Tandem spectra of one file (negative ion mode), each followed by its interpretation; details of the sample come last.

{"title": "S1", "precursor_charge": "1-", "ce": 27.5, "parent_mz": 631.1298, "ions": [[61.988,28],[85.029,29,"C4H5O2-"],[137.024,43,"C7H5O3-"],[161.024,62,"C9H5O3-"],[175.040,28,"C10H7O3-"],[177.019,56,"C9H5O4-"],[189.019,34],[203.035,41,"C11H7O4-"],[231.030,77,"C12H7O5-"],[233.009,31],[275.020,59,"C13H7O7-"],[369.098,63,"C20H17O7-"],[413.087,24],[457.077,100,"C22H17O11-"]]}
-> Ion formula C29H27O16-; adduct and structure open.

{"title": "S2", "precursor_charge": "1-", "ce": 27.5, "parent_mz": 629.0936, "ions": [[59.014,10,"C2H3O2-"],[61.988,9],[71.014,5,"C3H3O2-"],[110.001,5],[139.004,5],[165.991,10],[173.045,5],[284.032,4],[299.053,4],[403.044,7],[404.053,9,"C22H12O8-•"],[432.048,4,"C23H12O9-•"],[614.069,4],[629.093,100,"C32H21O14- precursor"]]}
-> Ion formula C32H21O14-; adduct and structure open.

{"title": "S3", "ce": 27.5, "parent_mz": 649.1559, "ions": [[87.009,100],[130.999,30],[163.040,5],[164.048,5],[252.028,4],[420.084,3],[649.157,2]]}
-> Not annotated.

{"title": "S4", "precursor_charge": "1-", "ce": 27.5, "parent_mz": 639.1562, "ions": [[87.009,60,"C3H3O3-"],[159.045,79,"C10H7O2-"],[161.061,37,"C10H9O2-"],[175.040,38,"C10H7O3-"],[281.045,45,"C16H9O5-"],[327.086,40],[327.123,67],[371.113,60,"C20H19O7-"],[397.092,63,"C21H17O8-"],[433.114,82,"C21H21O10-"],[441.082,43,"C22H17O10-"],[459.093,62,"C22H19O11-"],[477.103,57,"C22H21O12-"],[639.155,100,"C28H31O17- precursor"]]}
-> Likely formula C28H32O17 ([M-H]-, ion C28H31O17-).

{"title": "S5", "precursor_charge": "1-", "ce": 27.5, "parent_mz": 639.1563, "ions": [[87.009,30,"C3H3O3-"],[121.030,17,"C7H5O2-"],[147.045,23,"C9H7O2-"],[149.024,26,"C8H5O3-"],[163.040,28,"C9H7O3-"],[164.048,60,"C9H8O3-•"],[174.032,30,"C10H6O3-•"],[175.040,46,"C10H7O3-"],[179.071,56,"C10H11O3-"],[397.093,23,"C21H17O8-"],[415.103,82,"C21H19O9-"],[433.114,100,"C21H21O10-"],[459.093,29,"C22H19O11-"],[477.103,29,"C22H21O12-"]]}
-> Likely formula C28H32O17 ([M-H]-, ion C28H31O17-).

{"title": "S6", "precursor_charge": "1-", "ce": 27.5, "parent_mz": 623.2339, "ions": [[59.014,8,"C2H3O2-"],[175.040,17,"C10H7O3-"],[190.063,20,"C11H10O3-•"],[191.071,14,"C11H11O3-"],[193.051,9,"C10H9O4-"],[205.087,17,"C12H13O3-"],[208.074,11,"C11H12O4-•"],[243.030,11,"C13H7O5-"],[269.045,9,"C15H9O5-"],[271.024,13],[299.020,20],[314.043,24,"C16H10O7-•"],[315.050,10],[389.160,100,"C21H25O7-"]]}
-> Likely formula C30H40O14 ([M-H]-, ion C30H39O14-).

{"title": "S7", "precursor_charge": "1-", "ce": 27.5, "parent_mz": 637.3441, "ions": [[57.034,3,"C3H5O-"],[59.014,7,"C2H3O2-"],[71.014,7,"C3H3O2-"],[85.029,9,"C4H5O2-"],[87.009,4,"C3H3O3-"],[113.024,7,"C5H5O3-"],[125.097,3,"C8H13O-"],[171.103,11,"C9H15O3-"],[263.077,5,"C10H15O8-"],[284.033,3],[299.056,3,"C16H11O6-"],[373.259,67,"C20H37O6-"],[374.263,6],[637.344,100,"C30H53O14- precursor"]]}
-> Likely formula C30H54O14 ([M-H]-, ion C30H53O14-).

{"title": "S8", "precursor_charge": "1-", "ce": 27.5, "parent_mz": 637.1559, "ions": [[59.014,4],[93.035,4,"C6H5O-"],[119.050,100,"C8H7O-"],[155.035,3],[163.040,45,"C9H7O3-"],[173.045,10,"C7H9O5-"],[190.998,5],[283.024,4],[284.032,30,"C15H8O6-•"],[299.056,42,"C16H11O6-"],[300.059,4],[463.103,42,"C25H19O9-"],[464.106,4],[477.241,3]]}
-> Likely formula C32H30O14 ([M-H]-, ion C32H29O14-).

{"title": "S9", "precursor_charge": "1-", "ce": 27.5, "parent_mz": 623.3644, "ions": [[57.034,4,"C3H5O-"],[59.014,5,"C2H3O2-"],[71.014,5,"C3H3O2-"],[85.029,9,"C4H5O2-"],[87.009,3],[111.009,2],[113.024,5,"C5H5O3-"],[263.077,5],[311.258,2],[313.238,10,"C18H33O4-"],[341.269,2],[359.280,93,"C20H39O5-"],[360.283,8],[623.364,100,"C30H55O13- precursor"]]}
-> Likely formula C30H56O13 ([M-H]-, ion C30H55O13-).

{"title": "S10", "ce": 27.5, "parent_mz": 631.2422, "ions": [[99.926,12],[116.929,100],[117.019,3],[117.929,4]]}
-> Unassigned.

{"title": "S11", "precursor_charge": "1-", "ce": 27.5, "parent_mz": 633.1456, "ions": [[137.024,19,"C7H5O3-"],[147.045,100,"C9H7O2-"],[149.024,22,"C8H5O3-"],[149.061,20,"C9H9O2-"],[164.048,30,"C9H8O3-•"],[173.045,34,"C7H9O5-"],[179.071,24,"C10H11O3-"],[191.035,23,"C10H7O4-"],[191.056,69,"C7H11O6-"],[397.092,37,"C21H17O8-"],[415.103,34,"C21H19O9-"],[441.083,29,"C22H17O10-"],[459.093,21,"C22H19O11-"],[633.146,63,"C29H29O16- precursor"]]}
-> Likely formula C29H30O16 ([M-H]-, ion C29H29O16-).

{"title": "S12", "precursor_charge": "1-", "ce": 27.5, "parent_mz": 633.1455, "ions": [[147.045,100,"C9H7O2-"],[149.024,21,"C8H5O3-"],[149.061,20,"C9H9O2-"],[164.048,32,"C9H8O3-•"],[179.071,24,"C10H11O3-"],[191.035,26,"C10H7O4-"],[191.056,58,"C7H11O6-"],[271.025,18],[300.028,39,"C15H8O7-•"],[397.092,43,"C21H17O8-"],[415.103,43,"C21H19O9-"],[441.082,29,"C22H17O10-"],[595.130,34,"C26H27O16- (loss of C3H2)"],[633.146,52,"C29H29O16- precursor"]]}
-> Likely formula C29H30O16 ([M-H]-, ion C29H29O16-).

{"title": "S13", "precursor_charge": "1-", "ce": 27.5, "parent_mz": 629.0936, "ions": [[59.014,10,"C2H3O2-"],[61.988,9],[71.014,5,"C3H3O2-"],[110.001,5],[139.004,5],[165.991,10],[173.045,5],[284.032,4],[299.053,4],[403.044,7],[404.053,9,"C22H12O8-•"],[432.048,4,"C23H12O9-•"],[614.069,4],[629.093,100,"C32H21O14- precursor"]]}
-> Ion formula C32H21O14-; adduct and structure open.

{"title": "S14", "precursor_charge": "1-", "ce": 27.5, "parent_mz": 637.1562, "ions": [[132.022,2],[134.038,2],[160.017,7],[175.040,5,"C10H7O3-"],[190.999,2],[228.043,2],[240.043,6],[255.030,2],[283.025,3],[284.033,73,"C15H8O6-•"],[285.036,5],[299.056,100,"C16H11O6-"],[300.059,8],[337.093,6,"C16H17O8-"]]}
-> Likely formula C32H30O14 ([M-H]-, ion C32H29O14-).

{"title": "S15", "precursor_charge": "1-", "ce": 27.5, "parent_mz": 639.1927, "ions": [[59.014,14,"C2H3O2-"],[71.014,15,"C3H3O2-"],[75.009,14,"C2H3O3-"],[85.029,15,"C4H5O2-"],[99.009,11,"C4H3O3-"],[113.024,12,"C5H5O3-"],[134.037,24,"C8H6O2-•"],[149.024,10,"C8H5O3-"],[150.032,23,"C8H6O3-•"],[165.055,19,"C9H9O3-"],[175.039,10,"C10H7O3-"],[193.050,19,"C10H9O4-"],[249.061,20],[639.192,100,"C29H35O16- precursor"]]}
-> Likely formula C29H36O16 ([M-H]-, ion C29H35O16-). Likely class: Lignan glycosides.
Chance of each structure for C29H36O16 [M-H]-: COc1cc(C(O)C(CO)Oc2ccc(C=CC(=O)OCC(O)COC3OC(C(=O)O)C(O)C(O)C3O)cc2OC)ccc1O (43%); something else (57%)

{"title": "S16", "precursor_charge": "1-", "ce": 27.5, "parent_mz": 625.2666, "ions": [[213.104,8,"C13H13N2O-"],[433.129,5],[448.153,10,"C24H22N3O6-"],[449.159,6,"C24H23N3O6-•"],[463.177,16],[479.209,12],[491.172,25,"C29H23N4O4-"],[492.175,5],[505.189,5,"C30H25N4O4-"],[506.196,7,"C27H28N3O7-"],[538.222,27,"C31H30N4O5-•"],[539.229,9,"C31H31N4O5- (loss of C4H6O2)"],[593.239,8],[625.266,100,"C35H37N4O7- precursor"]]}
-> Likely formula C35H38N4O7 ([M-H]-, ion C35H37N4O7-).

{"title": "S17", "precursor_charge": "1-", "ce": 27.5, "parent_mz": 623.3281, "ions": [[59.014,18,"C2H3O2-"],[71.014,15,"C3H3O2-"],[85.030,8,"C4H5O2-"],[87.009,8,"C3H3O3-"],[93.035,8,"C6H5O-"],[101.024,8,"C4H5O3-"],[111.045,7,"C6H7O2-"],[113.024,5,"C5H5O3-"],[155.035,7,"C7H7O4-"],[173.045,20,"C7H9O5-"],[287.223,34,"C16H31O4-"],[449.275,100,"C22H41O9-"],[450.279,9],[623.328,89,"C29H51O14- precursor"]]}
-> Ion formula C29H51O14-; adduct and structure open.

{"title": "S18", "precursor_charge": "1-", "ce": 27.5, "parent_mz": 639.1930, "ions": [[59.014,12,"C2H3O2-"],[71.014,16,"C3H3O2-"],[75.009,11,"C2H3O3-"],[85.030,14,"C4H5O2-"],[87.009,9,"C3H3O3-"],[113.025,13,"C5H5O3-"],[134.037,26,"C8H6O2-•"],[149.024,9,"C8H5O3-"],[150.032,26,"C8H6O3-•"],[151.040,9,"C8H7O3-"],[165.056,21,"C9H9O3-"],[193.050,19,"C10H9O4-"],[249.061,18,"C9H13O8-"],[639.192,100,"C29H35O16- precursor"]]}
-> Likely formula C29H36O16 ([M-H]-, ion C29H35O16-). Likely class: Lignan glycosides.
Chance of each structure for C29H36O16 [M-H]-: COc1cc(C(O)C(CO)Oc2ccc(C=CC(=O)OCC(O)COC3OC(C(=O)O)C(O)C(O)C3O)cc2OC)ccc1O (43%); something else (57%)

{"title": "S19", "precursor_charge": "1-", "ce": 27.5, "parent_mz": 631.2037, "ions": [[59.014,31,"C2H3O2-"],[61.988,23],[87.009,9,"C3H3O3-"],[254.022,8],[282.018,10],[297.040,7,"C16H9O6-"],[308.034,8],[309.041,16,"C17H9O6-"],[351.087,30,"C20H15O6-"],[352.094,11],[367.118,71,"C21H19O6-"],[556.158,47,"C28H28O12-•"],[571.182,100,"C29H31O12- (loss of C2H4O2)"],[572.186,14]]}
-> Ion formula C31H35O14-; adduct and structure open.

{"title": "S20", "precursor_charge": "1-", "ce": 27.5, "parent_mz": 631.1302, "ions": [[123.009,19],[137.024,48,"C7H5O3-"],[161.024,41,"C9H5O3-"],[177.019,61,"C9H5O4-"],[189.019,25],[231.030,25,"C12H7O5-"],[233.009,22],[339.050,14],[354.075,22,"C19H14O7-•"],[367.082,22,"C20H15O7-"],[369.097,83,"C20H17O7-"],[413.087,15,"C21H17O9-"],[457.077,100,"C22H17O11-"],[631.129,17,"C29H27O16- precursor"]]}
-> Likely formula C29H28O16 ([M-H]-, ion C29H27O16-).

{"title": "S21", "precursor_charge": "1-", "ce": 27.5, "parent_mz": 627.1928, "ions": [[87.009,23,"C3H3O3-"],[137.024,11,"C7H5O3-"],[165.019,73,"C8H5O4-"],[179.035,21,"C9H7O4-"],[180.043,49,"C9H8O4-•"],[194.059,11,"C10H10O4-•"],[195.066,67,"C10H11O4-"],[210.053,11,"C10H10O5-•"],[225.077,40,"C11H13O5-"],[277.072,11,"C14H13O6-"],[337.093,31,"C16H17O8-"],[491.155,18],[609.183,15,"C28H33O15- (loss of H2O)"],[627.195,100,"C28H35O16- precursor"]]}
-> Ion formula C28H35O16-; adduct and structure open.

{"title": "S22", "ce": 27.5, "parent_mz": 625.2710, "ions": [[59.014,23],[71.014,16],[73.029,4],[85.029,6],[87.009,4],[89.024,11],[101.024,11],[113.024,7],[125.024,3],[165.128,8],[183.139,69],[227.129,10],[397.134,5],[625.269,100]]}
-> Unassigned.

{"title": "S23", "precursor_charge": "1-", "ce": 27.5, "parent_mz": 623.1990, "ions": [[59.014,7,"C2H3O2-"],[67.019,6,"C4H3O-"],[71.014,5,"C3H3O2-"],[75.009,5,"C2H3O3-"],[93.035,29,"C6H5O-"],[111.045,5,"C6H7O2-"],[137.024,5,"C7H5O3-"],[165.019,6,"C8H5O4-"],[165.040,12,"C5H9O6-"],[173.045,100,"C7H9O5-"],[180.043,4],[195.066,5,"C10H11O4-"],[223.061,9,"C11H11O5-"],[225.077,5,"C11H13O5-"]]}
-> Best ion formula, uncertain: C29H35O15-.

{"title": "S24", "precursor_charge": "1-", "ce": 27.5, "parent_mz": 633.3127, "ions": [[59.014,10,"C2H3O2-"],[71.014,11,"C3H3O2-"],[72.993,4,"C2HO3-"],[75.009,10,"C2H3O3-"],[85.029,12,"C4H5O2-"],[87.009,5,"C3H3O3-"],[99.009,6,"C4H3O3-"],[113.024,10,"C5H5O3-"],[171.102,4,"C9H15O3-"],[249.061,8,"C9H13O8-"],[339.254,4,"C20H35O4-"],[383.243,27,"C21H35O6-"],[384.246,3],[633.312,100,"C30H49O14- precursor"]]}
-> Ion formula C30H49O14-; adduct and structure open.

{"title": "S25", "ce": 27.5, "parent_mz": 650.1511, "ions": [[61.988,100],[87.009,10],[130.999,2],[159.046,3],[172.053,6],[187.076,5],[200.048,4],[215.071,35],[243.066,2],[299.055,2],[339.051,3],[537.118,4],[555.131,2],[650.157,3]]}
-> Unknown.

{"title": "S26", "precursor_charge": "1-", "ce": 27.5, "parent_mz": 623.3279, "ions": [[57.034,3,"C3H5O-"],[59.014,11,"C2H3O2-"],[71.014,9,"C3H3O2-"],[72.993,4,"C2HO3-"],[75.009,10,"C2H3O3-"],[85.029,12,"C4H5O2-"],[87.009,5,"C3H3O3-"],[99.009,5,"C4H3O3-"],[113.024,10,"C5H5O3-"],[171.103,5,"C9H15O3-"],[249.061,7],[373.259,37,"C20H37O6-"],[375.274,3],[623.328,100,"C29H51O14- precursor"]]}
-> Likely formula C29H52O14 ([M-H]-, ion C29H51O14-).

{"title": "S27", "precursor_charge": "1-", "ce": 27.5, "parent_mz": 637.1773, "ions": [[59.014,67,"C2H3O2-"],[71.014,73,"C3H3O2-"],[89.024,100,"C3H5O3-"],[99.009,18,"C4H3O3-"],[101.024,17,"C4H5O3-"],[125.024,54,"C6H5O3-"],[149.046,17,"C5H9O5-"],[226.027,15],[233.067,49,"C9H13O7-"],[293.088,41,"C11H17O9-"],[298.012,47],[313.035,79,"C16H9O7-"],[328.059,35,"C17H12O7-•"],[343.082,77,"C18H15O7-"]]}
-> Likely formula C29H34O16 ([M-H]-, ion C29H33O16-).

{"title": "S28", "precursor_charge": "1-", "ce": 27.5, "parent_mz": 639.2498, "ions": [[59.014,21,"C2H3O2-"],[71.014,21,"C3H3O2-"],[75.009,21,"C2H3O3-"],[85.029,20,"C4H5O2-"],[99.009,25,"C4H3O3-"],[113.024,24,"C5H5O3-"],[165.128,29,"C11H17O-"],[183.139,63,"C11H19O2-"],[227.128,11,"C12H19O4-"],[249.061,15,"C9H13O8-"],[267.072,21,"C9H15O9-"],[459.187,35,"C21H31O11-"],[477.198,100,"C21H33O12-"],[639.250,58,"C27H43O17- precursor"]]}
-> Likely formula C27H44O17 ([M-H]-, ion C27H43O17-).

{"title": "S29", "precursor_charge": "1-", "ce": 27.5, "parent_mz": 625.2712, "ions": [[59.014,22,"C2H3O2-"],[71.014,15,"C3H3O2-"],[85.029,4,"C4H5O2-"],[87.009,3,"C3H3O3-"],[89.024,12,"C3H5O3-"],[101.024,11,"C4H5O3-"],[113.024,5,"C5H5O3-"],[125.025,3,"C6H5O3-"],[165.128,9,"C11H17O-"],[183.139,62,"C11H19O2-"],[227.129,7,"C12H19O4-"],[397.134,4],[415.145,3,"C15H27O13-"],[625.270,100,"C27H45O16- precursor"]]}
-> Ion formula C27H45O16-; adduct and structure open.

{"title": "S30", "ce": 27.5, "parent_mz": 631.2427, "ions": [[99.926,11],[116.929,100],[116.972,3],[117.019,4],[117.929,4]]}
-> Not annotated.

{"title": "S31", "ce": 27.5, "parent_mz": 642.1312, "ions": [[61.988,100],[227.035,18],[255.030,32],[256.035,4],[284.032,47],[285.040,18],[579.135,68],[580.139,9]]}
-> Unassigned.

{"title": "S32", "precursor_charge": "1-", "ce": 27.5, "parent_mz": 625.1408, "ions": [[111.009,14,"C5H3O3-"],[139.004,54],[140.012,11,"C6H4O4-•"],[147.008,4],[149.024,3,"C8H5O3-"],[155.035,11,"C7H7O4-"],[164.983,10],[181.014,4,"C8H5O5-"],[243.029,4,"C13H7O5-"],[271.025,7],[315.014,37],[316.018,4],[317.031,3,"C15H9O8-"],[625.140,100,"C27H29O17- precursor"]]}
-> Likely formula C27H30O17 ([M-H]-, ion C27H29O17-).

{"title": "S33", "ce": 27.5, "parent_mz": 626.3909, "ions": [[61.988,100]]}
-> Unassigned.
